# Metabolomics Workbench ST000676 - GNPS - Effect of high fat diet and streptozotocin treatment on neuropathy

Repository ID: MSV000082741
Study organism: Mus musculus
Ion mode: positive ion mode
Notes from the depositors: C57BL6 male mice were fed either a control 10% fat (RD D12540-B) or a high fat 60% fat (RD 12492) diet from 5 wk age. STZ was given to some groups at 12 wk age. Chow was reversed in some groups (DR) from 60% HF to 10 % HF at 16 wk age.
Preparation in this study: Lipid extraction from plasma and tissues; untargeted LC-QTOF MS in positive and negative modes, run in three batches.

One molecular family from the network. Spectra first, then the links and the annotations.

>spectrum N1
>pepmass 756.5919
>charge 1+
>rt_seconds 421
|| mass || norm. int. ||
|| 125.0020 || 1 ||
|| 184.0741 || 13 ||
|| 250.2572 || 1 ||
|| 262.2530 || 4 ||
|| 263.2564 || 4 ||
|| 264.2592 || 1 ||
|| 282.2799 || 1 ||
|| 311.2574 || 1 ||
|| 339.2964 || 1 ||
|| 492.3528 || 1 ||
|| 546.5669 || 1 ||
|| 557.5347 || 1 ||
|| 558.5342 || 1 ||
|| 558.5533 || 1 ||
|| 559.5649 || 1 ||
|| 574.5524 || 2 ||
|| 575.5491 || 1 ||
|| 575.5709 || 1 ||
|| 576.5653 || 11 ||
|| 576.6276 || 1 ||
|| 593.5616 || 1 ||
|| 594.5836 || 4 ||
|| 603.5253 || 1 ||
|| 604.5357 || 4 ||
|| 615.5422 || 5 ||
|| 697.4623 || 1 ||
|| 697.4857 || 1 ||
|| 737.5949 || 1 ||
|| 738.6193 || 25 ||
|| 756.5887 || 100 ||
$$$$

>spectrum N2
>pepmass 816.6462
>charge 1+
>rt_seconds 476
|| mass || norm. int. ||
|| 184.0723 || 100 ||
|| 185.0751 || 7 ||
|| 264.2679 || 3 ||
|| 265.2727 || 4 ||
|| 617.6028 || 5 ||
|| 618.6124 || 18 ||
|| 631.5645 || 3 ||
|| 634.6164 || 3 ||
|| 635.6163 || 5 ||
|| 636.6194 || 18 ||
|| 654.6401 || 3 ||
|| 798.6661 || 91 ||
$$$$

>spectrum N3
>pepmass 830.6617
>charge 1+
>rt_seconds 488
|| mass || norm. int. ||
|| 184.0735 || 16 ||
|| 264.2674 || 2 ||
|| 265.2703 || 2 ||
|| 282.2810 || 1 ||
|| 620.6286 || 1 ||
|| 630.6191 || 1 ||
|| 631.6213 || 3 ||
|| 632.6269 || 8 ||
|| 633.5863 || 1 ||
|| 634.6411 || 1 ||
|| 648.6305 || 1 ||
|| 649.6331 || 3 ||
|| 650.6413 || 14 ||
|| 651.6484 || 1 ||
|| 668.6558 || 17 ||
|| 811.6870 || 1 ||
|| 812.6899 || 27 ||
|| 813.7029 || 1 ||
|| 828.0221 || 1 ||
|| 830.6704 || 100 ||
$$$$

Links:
N2 to N3: +14.0155, +CH2
N1 to N3: +74.0698, +C4H10O

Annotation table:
N3: Fragments are those of a phosphatidylcholine. Mass fits PC 39:1, C47H92NO8P, as [M+H]+.
N2: Fragments are those of a phosphatidylcholine. Mass fits PC 38:1, C46H90NO8P, as [M+H]+.
N1: Level 4: C43H83NO7P+.
